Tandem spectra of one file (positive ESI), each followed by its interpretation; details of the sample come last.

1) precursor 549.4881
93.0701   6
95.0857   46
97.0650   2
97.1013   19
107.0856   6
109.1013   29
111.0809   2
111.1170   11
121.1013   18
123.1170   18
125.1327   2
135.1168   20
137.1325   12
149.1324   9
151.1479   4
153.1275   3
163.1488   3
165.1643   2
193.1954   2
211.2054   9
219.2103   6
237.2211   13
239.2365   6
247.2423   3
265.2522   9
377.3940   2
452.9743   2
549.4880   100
Ion C35H65O4+, likely [M+H-H2O]+ of C35H66O5; structure open. Class: Glycerolipids. Confidence 0.92. RT = 37.3 min.
Peaks:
  549.4880 C35H65O4+ precursor
  265.2522 C18H33O+
  247.2423 C18H31+
  239.2365 C16H31O+
  237.2211 C16H29O+
  219.2103 C16H27+
  211.2054 C14H27O+
  165.1643 C12H21+
  163.1488 C12H19+
  153.1275 C10H17O+
  151.1479 C11H19+
  149.1324 C11H17+
  137.1325 C10H17+
  135.1168 C10H15+
  125.1327 C9H17+
  123.1170 C9H15+
  121.1013 C9H13+
  111.1170 C8H15+
  111.0809 C7H11O+
  109.1013 C8H13+
  107.0856 C8H11+
  97.1013 C7H13+
  95.0857 C7H11+
  93.0701 C7H9+

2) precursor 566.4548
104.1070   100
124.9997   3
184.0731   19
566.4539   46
Composition C30H65NO6P+; not identified further. Class: Glycerophospholipids. Confidence 1.00. RT = 40.2 min.
Peaks:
  566.4539 C30H65NO6P+ precursor
  184.0731 C5H15NO4P+
  104.1070 C5H14NO+

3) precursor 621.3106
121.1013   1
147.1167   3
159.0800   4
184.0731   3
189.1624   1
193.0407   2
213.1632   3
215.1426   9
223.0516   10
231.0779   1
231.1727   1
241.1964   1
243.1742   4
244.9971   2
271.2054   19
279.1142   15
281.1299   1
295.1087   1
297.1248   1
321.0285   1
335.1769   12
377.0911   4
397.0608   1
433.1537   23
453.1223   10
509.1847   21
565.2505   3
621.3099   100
Ion C33H51O7P2+, likely [M+H]+ of C33H50O7P2; structure open. Confidence 0.96. RT = 37.4 min.
Peaks:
  621.3099 C33H51O7P2+ precursor
  509.1847 C25H35O7P2+
  453.1223 C21H27O7P2+
  433.1537 C19H31O7P2+
  397.0608 C17H19O7P2+
  377.0911 C15H23O7P2+
  335.1769 C19H28O3P+
  321.0285 C11H15O7P2+
  297.1248 C15H22O4P+
  295.1087 C15H20O4P+
  281.1299 C15H22O3P+
  279.1142 C15H20O3P+
  271.2054 C19H27O+
  244.9971 C5H11O7P2+
  243.1742 C17H23O+
  231.0779 C10H16O4P+
  223.0516 C11H12O3P+
  215.1426 C15H19O+
  213.1632 C16H21+
  184.0731 C9H12O4+•
  159.0800 C11H11O+
  147.1167 C11H15+
  121.1013 C9H13+
Structure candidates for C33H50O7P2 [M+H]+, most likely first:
  CC(C)(C)c1ccc(OP2OCC3(CO2)COP(=O)(Oc2ccc(C(C)(C)C)cc2C(C)(C)C)OC3)c(C(C)(C)C)c1 30%
  CC(C)(C)c1ccc(OP2(=O)OCC3(CO2)COP(=O)(c2ccc(C(C)(C)C)cc2C(C)(C)C)OC3)c(C(C)(C)C)c1 (in silico) 4%
  something else 66%

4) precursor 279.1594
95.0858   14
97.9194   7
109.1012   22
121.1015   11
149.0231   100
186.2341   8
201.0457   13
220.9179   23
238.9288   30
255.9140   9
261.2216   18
Ion C16H23O4+, likely [M+H]+ of C16H22O4; structure open. Class: Benzene and substituted derivatives. Confidence 0.99. RT = 31.3 min.
Peaks:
  149.0231 C8H5O3+
  121.1015 C9H13+
  109.1012 C8H13+
  95.0858 C7H11+
Structure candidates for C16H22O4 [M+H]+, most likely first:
  Dibutyl phthalate, CCCCOC(=O)c1ccccc1C(=O)OCCCC 30%
  Diisobutyl phthalate, CC(C)COC(=O)c1ccccc1C(=O)OCC(C)C 5%
  Octyl hydrogen phthalate, CCCCCCCCOC(=O)c1ccccc1C(=O)O 3%
  something else 62%

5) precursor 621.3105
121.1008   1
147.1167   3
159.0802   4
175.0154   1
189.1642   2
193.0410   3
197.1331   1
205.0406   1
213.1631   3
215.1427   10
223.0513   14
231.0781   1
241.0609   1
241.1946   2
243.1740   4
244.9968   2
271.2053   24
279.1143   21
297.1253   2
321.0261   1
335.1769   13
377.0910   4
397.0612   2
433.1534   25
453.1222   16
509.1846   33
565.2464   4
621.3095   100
Ion C33H51O7P2+, likely [M+H]+ of C33H50O7P2; structure open. Class: Benzene and substituted derivatives. Confidence 0.96. RT = 35.1 min.
Peaks:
  621.3095 C33H51O7P2+ precursor
  565.2464 C29H43O7P2+ (C4H8 lost)
  509.1846 C25H35O7P2+
  453.1222 C21H27O7P2+
  433.1534 C19H31O7P2+
  397.0612 C17H19O7P2+
  377.0910 C15H23O7P2+
  335.1769 C19H28O3P+
  297.1253 C15H22O4P+
  279.1143 C15H20O3P+
  271.2053 C19H27O+
  244.9968 C5H11O7P2+
  243.1740 C17H23O+
  241.1946 C18H25+
  231.0781 C10H16O4P+
  223.0513 C11H12O3P+
  215.1427 C15H19O+
  213.1631 C16H21+
  189.1642 C14H21+
  159.0802 C11H11O+
  147.1167 C11H15+
Structure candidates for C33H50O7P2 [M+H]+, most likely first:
  CC(C)(C)c1ccc(OP2OCC3(CO2)COP(=O)(Oc2ccc(C(C)(C)C)cc2C(C)(C)C)OC3)c(C(C)(C)C)c1 30%
  CC(C)(C)c1ccc(OP2(=O)OCC3(CO2)COP(=O)(c2ccc(C(C)(C)C)cc2C(C)(C)C)OC3)c(C(C)(C)C)c1 (in silico) 4%
  something else 66%

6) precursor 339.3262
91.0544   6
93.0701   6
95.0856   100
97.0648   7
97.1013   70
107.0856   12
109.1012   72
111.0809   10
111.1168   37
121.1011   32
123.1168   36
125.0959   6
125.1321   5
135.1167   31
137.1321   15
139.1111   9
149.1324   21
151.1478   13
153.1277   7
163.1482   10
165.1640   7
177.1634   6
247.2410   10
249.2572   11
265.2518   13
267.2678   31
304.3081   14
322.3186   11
Composition C22H43O2+; not identified further. Confidence 0.98. RT = 37.4 min.
Peaks:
  267.2678 C18H35O+ (C4H8O lost)
  265.2518 C18H33O+ (C4H10O lost)
  249.2572 C18H33+ (C4H10O2 lost)
  177.1634 C13H21+
  165.1640 C12H21+
  163.1482 C12H19+
  153.1277 C10H17O+
  151.1478 C11H19+
  149.1324 C11H17+
  139.1111 C9H15O+
  137.1321 C10H17+
  135.1167 C10H15+
  125.1321 C9H17+
  125.0959 C8H13O+
  123.1168 C9H15+
  121.1011 C9H13+
  111.1168 C8H15+
  111.0809 C7H11O+
  109.1012 C8H13+
  107.0856 C8H11+
  97.1013 C7H13+
  97.0648 C6H9O+
  95.0856 C7H11+
  93.0701 C7H9+
  91.0544 C7H7+

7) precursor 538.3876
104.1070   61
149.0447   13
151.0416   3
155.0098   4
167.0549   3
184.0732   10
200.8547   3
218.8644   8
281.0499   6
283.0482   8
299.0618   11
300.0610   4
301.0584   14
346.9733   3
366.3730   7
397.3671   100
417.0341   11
Composition C27H57NO7P+; not identified further. Confidence 1.00. RT = 34.7 min.
Peaks:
  397.3671 C25H49O3+
  366.3730 C24H48NO+
  184.0732 C5H15NO4P+
  155.0098 C3H8O5P+
  104.1070 C5H14NO+

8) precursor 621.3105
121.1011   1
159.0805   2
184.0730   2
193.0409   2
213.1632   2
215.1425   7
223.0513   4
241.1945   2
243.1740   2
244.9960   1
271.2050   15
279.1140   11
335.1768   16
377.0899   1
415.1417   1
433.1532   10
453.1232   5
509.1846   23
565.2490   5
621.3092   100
Ion C33H51O7P2+, likely [M+H]+ of C33H50O7P2; structure open. Class: Benzene and substituted derivatives. Confidence 0.95. RT = 38.5 min.
Peaks:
  621.3092 C33H51O7P2+ precursor
  565.2490 C29H43O7P2+ (C4H8 lost)
  509.1846 C25H35O7P2+
  453.1232 C21H27O7P2+
  433.1532 C19H31O7P2+
  377.0899 C15H23O7P2+
  335.1768 C19H28O3P+
  279.1140 C15H20O3P+
  271.2050 C19H27O+
  243.1740 C17H23O+
  241.1945 C18H25+
  223.0513 C11H12O3P+
  215.1425 C15H19O+
  213.1632 C16H21+
  159.0805 C11H11O+
Structure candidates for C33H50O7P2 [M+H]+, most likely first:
  CC(C)(C)c1ccc(OP2OCC3(CO2)COP(=O)(Oc2ccc(C(C)(C)C)cc2C(C)(C)C)OC3)c(C(C)(C)C)c1 30%
  CC(C)(C)c1ccc(OP2(=O)OCC3(CO2)COP(=O)(c2ccc(C(C)(C)C)cc2C(C)(C)C)OC3)c(C(C)(C)C)c1 (in silico) 4%
  something else 66%

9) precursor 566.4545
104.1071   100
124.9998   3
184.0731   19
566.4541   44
Composition C30H65NO6P+; not identified further. Class: Glycerophospholipids. Confidence 1.00. RT = 39.1 min.
Peaks:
  566.4541 C30H65NO6P+ precursor
  184.0731 C5H15NO4P+
  104.1071 C5H14NO+

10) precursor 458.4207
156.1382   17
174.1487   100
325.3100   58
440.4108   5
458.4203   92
Ion C27H56NO4+, likely [M+H]+ of C27H55NO4; structure open. Class: Fatty Acyls. Confidence 0.94. RT = 39.3 min.
Peaks:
  458.4203 C27H56NO4+ precursor
  440.4108 C27H54NO3+ (H2O lost)
  325.3100 C21H41O2+
  174.1487 C9H20NO2+
  156.1382 C9H18NO+
Structure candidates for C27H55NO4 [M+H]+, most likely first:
  CCCCCCCCCCCCCCCCCC(=O)OC(C)CN(CC(C)O)CC(C)O (in silico) 10%
  something else 90%

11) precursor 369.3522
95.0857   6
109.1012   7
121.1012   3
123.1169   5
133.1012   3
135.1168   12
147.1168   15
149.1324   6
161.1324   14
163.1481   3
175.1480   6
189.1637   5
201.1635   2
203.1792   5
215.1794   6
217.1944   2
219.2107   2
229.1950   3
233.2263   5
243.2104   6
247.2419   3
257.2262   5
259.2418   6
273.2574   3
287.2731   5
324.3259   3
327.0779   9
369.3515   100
Composition C27H45+; not identified further. Class: Steroids and steroid derivatives. Confidence 1.00. RT = 31.9 min.
Peaks:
  369.3515 C27H45+ precursor
  287.2731 C21H35+ (C6H10 lost)
  273.2574 C20H33+ (C7H12 lost)
  259.2418 C19H31+
  257.2262 C19H29+
  247.2419 C18H31+
  243.2104 C18H27+
  233.2263 C17H29+
  229.1950 C17H25+
  219.2107 C16H27+
  217.1944 C16H25+
  215.1794 C16H23+
  203.1792 C15H23+
  201.1635 C15H21+
  189.1637 C14H21+
  175.1480 C13H19+
  163.1481 C12H19+
  161.1324 C12H17+
  149.1324 C11H17+
  147.1168 C11H15+
  135.1168 C10H15+
  133.1012 C10H13+
  123.1169 C9H15+
  121.1012 C9H13+
  109.1012 C8H13+
  95.0857 C7H11+

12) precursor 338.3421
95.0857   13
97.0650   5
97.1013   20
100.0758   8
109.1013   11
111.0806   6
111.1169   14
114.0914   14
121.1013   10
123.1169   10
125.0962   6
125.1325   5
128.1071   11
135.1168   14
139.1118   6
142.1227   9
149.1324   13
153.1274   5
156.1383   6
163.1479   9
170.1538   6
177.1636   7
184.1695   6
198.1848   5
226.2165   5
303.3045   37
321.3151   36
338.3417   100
Ion C22H44NO+, likely [M+H]+ of C22H43NO; structure open. Class: Fatty Acyls. Confidence 0.97. RT = 35.2 min.
Peaks:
  338.3417 C22H44NO+ precursor
  321.3151 C22H41O+ (NH3 lost)
  303.3045 C22H39+ (H2O + NH3 lost)
  226.2165 C14H28NO+
  198.1848 C12H24NO+
  184.1695 C11H22NO+
  177.1636 C13H21+
  170.1538 C10H20NO+
  163.1479 C12H19+
  156.1383 C9H18NO+
  153.1274 C10H17O+
  149.1324 C11H17+
  142.1227 C8H16NO+
  139.1118 C9H15O+
  135.1168 C10H15+
  128.1071 C7H14NO+
  125.1325 C9H17+
  125.0962 C8H13O+
  123.1169 C9H15+
  121.1013 C9H13+
  114.0914 C6H12NO+
  111.1169 C8H15+
  111.0806 C7H11O+
  109.1013 C8H13+
  100.0758 C5H10NO+
  97.1013 C7H13+
  97.0650 C6H9O+
  95.0857 C7H11+

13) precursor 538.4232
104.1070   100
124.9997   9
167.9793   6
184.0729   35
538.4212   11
Composition C28H61NO6P+; not identified further. Confidence 1.00. RT = 31.0 min.
Peaks:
  538.4212 C28H61NO6P+ precursor
  184.0729 C5H15NO4P+
  124.9997 C2H6O4P+
  104.1070 C5H14NO+

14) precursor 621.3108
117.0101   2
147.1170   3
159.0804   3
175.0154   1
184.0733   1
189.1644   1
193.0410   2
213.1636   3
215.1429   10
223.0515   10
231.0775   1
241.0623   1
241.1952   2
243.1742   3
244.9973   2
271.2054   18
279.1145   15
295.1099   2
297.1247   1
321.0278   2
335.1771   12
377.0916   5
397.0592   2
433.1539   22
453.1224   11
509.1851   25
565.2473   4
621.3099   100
Ion C33H51O7P2+, likely [M+H]+ of C33H50O7P2; structure open. Class: Benzene and substituted derivatives. Confidence 0.96. RT = 36.2 min.
Peaks:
  621.3099 C33H51O7P2+ precursor
  565.2473 C29H43O7P2+ (C4H8 lost)
  509.1851 C25H35O7P2+
  453.1224 C21H27O7P2+
  433.1539 C19H31O7P2+
  397.0592 C17H19O7P2+
  377.0916 C15H23O7P2+
  335.1771 C19H28O3P+
  321.0278 C11H15O7P2+
  297.1247 C15H22O4P+
  295.1099 C15H20O4P+
  279.1145 C15H20O3P+
  271.2054 C19H27O+
  244.9973 C5H11O7P2+
  243.1742 C17H23O+
  241.1952 C18H25+
  241.0623 C11H14O4P+
  231.0775 C10H16O4P+
  223.0515 C11H12O3P+
  215.1429 C15H19O+
  213.1636 C16H21+
  189.1644 C14H21+
  175.0154 C6H8O4P+
  159.0804 C11H11O+
  147.1170 C11H15+
Structure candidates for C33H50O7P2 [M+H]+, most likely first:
  CC(C)(C)c1ccc(OP2OCC3(CO2)COP(=O)(Oc2ccc(C(C)(C)C)cc2C(C)(C)C)OC3)c(C(C)(C)C)c1 30%
  CC(C)(C)c1ccc(OP2(=O)OCC3(CO2)COP(=O)(c2ccc(C(C)(C)C)cc2C(C)(C)C)OC3)c(C(C)(C)C)c1 (in silico) 4%
  something else 66%

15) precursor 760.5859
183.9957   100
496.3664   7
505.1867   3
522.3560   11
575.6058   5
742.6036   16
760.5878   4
Composition C42H83NO8P+; not identified further. Class: Glycerophospholipids. Confidence 0.93. RT = 35.6 min.
Peaks:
  760.5878 C42H83NO8P+ precursor
  522.3560 C26H53NO7P+

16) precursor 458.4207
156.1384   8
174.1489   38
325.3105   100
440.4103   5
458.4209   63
Composition C27H56NO4+; not identified further. Confidence 0.99. RT = 37.0 min.
Peaks:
  458.4209 C27H56NO4+ precursor
  440.4103 C27H54NO3+ (H2O lost)
  325.3105 C21H41O2+
  174.1489 C9H20NO2+
  156.1384 C9H18NO+

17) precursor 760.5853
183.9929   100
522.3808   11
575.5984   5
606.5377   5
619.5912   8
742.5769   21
Composition C42H83NO8P+; not identified further. Class: Glycerophospholipids. Confidence 0.97. RT = 36.7 min.
Peaks:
  742.5769 C42H81NO7P+ (H2O lost)
  183.9929 C7H5O4P+•

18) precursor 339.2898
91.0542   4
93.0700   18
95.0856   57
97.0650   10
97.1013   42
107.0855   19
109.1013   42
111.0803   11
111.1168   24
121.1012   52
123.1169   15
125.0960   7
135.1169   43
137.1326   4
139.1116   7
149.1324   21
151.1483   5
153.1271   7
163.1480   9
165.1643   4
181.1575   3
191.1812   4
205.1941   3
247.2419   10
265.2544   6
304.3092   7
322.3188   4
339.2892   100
Composition C21H39O3+; not identified further. Confidence 1.00. RT = 38.8 min.
Peaks:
  339.2892 C21H39O3+ precursor
  247.2419 C18H31+ (C3H8O3 lost)
  165.1643 C12H21+
  163.1480 C12H19+
  153.1271 C10H17O+
  151.1483 C11H19+
  149.1324 C11H17+
  139.1116 C9H15O+
  137.1326 C10H17+
  135.1169 C10H15+
  125.0960 C8H13O+
  123.1169 C9H15+
  121.1012 C9H13+
  111.1168 C8H15+
  111.0803 C7H11O+
  109.1013 C8H13+
  107.0855 C8H11+
  97.1013 C7H13+
  97.0650 C6H9O+
  95.0856 C7H11+
  93.0700 C7H9+
  91.0542 C7H7+

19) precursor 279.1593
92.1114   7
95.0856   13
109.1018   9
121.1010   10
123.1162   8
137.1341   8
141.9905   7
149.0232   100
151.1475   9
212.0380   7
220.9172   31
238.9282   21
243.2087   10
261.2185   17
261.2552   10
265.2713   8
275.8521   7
Ion C16H23O4+, likely [M+H]+ of C16H22O4; structure open. Class: Benzene and substituted derivatives. Confidence 0.96. RT = 32.4 min.
Peaks:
  151.1475 C11H19+
  149.0232 C8H5O3+
  123.1162 C9H15+
  121.1010 C9H13+
  109.1018 C8H13+
  95.0856 C7H11+
Structure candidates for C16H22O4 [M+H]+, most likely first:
  Dibutyl phthalate, CCCCOC(=O)c1ccccc1C(=O)OCCCC 30%
  Diisobutyl phthalate, CC(C)COC(=O)c1ccccc1C(=O)OCC(C)C 5%
  Octyl hydrogen phthalate, CCCCCCCCOC(=O)c1ccccc1C(=O)O 3%
  something else 62%

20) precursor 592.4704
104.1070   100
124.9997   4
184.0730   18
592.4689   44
[M+H]+ of LPC O-24:1, C32H66NO6P. Confidence 0.94. RT = 38.7 min.
Peaks:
  592.4689 C32H67NO6P+ precursor
  184.0730 C5H15NO4P+
  104.1070 C5H14NO+

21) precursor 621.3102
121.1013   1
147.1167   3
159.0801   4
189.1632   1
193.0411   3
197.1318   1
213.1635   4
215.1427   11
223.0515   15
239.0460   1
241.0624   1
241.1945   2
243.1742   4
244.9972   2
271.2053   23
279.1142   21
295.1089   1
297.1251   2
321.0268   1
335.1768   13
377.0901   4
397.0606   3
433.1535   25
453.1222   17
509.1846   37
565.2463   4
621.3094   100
Ion C33H51O7P2+, likely [M+H]+ of C33H50O7P2; structure open. Class: Benzene and substituted derivatives. Confidence 0.96. RT = 34.0 min.
Peaks:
  621.3094 C33H51O7P2+ precursor
  565.2463 C29H43O7P2+ (C4H8 lost)
  509.1846 C25H35O7P2+
  453.1222 C21H27O7P2+
  433.1535 C19H31O7P2+
  397.0606 C17H19O7P2+
  377.0901 C15H23O7P2+
  335.1768 C19H28O3P+
  297.1251 C15H22O4P+
  279.1142 C15H20O3P+
  271.2053 C19H27O+
  244.9972 C5H11O7P2+
  243.1742 C17H23O+
  241.1945 C18H25+
  223.0515 C11H12O3P+
  215.1427 C15H19O+
  213.1635 C16H21+
  159.0801 C11H11O+
  147.1167 C11H15+
Structure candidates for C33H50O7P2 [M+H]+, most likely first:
  CC(C)(C)c1ccc(OP2OCC3(CO2)COP(=O)(Oc2ccc(C(C)(C)C)cc2C(C)(C)C)OC3)c(C(C)(C)C)c1 30%
  CC(C)(C)c1ccc(OP2(=O)OCC3(CO2)COP(=O)(c2ccc(C(C)(C)C)cc2C(C)(C)C)OC3)c(C(C)(C)C)c1 (in silico) 4%
  something else 66%

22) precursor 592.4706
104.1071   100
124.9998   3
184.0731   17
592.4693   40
[M+H]+ of LPC O-24:1, C32H66NO6P. Confidence 0.94. RT = 39.7 min.
Peaks:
  592.4693 C32H67NO6P+ precursor
  184.0731 C5H15NO4P+
  104.1071 C5H14NO+

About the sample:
Source: Homo sapiens
MS platform: LTQ Orbitrap Velos
Study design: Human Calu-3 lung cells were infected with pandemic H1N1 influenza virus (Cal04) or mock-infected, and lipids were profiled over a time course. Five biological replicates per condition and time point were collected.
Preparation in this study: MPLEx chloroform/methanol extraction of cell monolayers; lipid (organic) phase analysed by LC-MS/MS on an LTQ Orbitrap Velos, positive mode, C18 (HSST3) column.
Sample: method: lipidomics LC-MS/MS, positive mode, C18 column, LTQ Orbitrap Velos; strain: Calu-3; time: 7 h; extract: MPLEx chloroform/methanol, organic phase (lipids); material: cultured lung cells, lipid extract; treatment: mock infection
Study: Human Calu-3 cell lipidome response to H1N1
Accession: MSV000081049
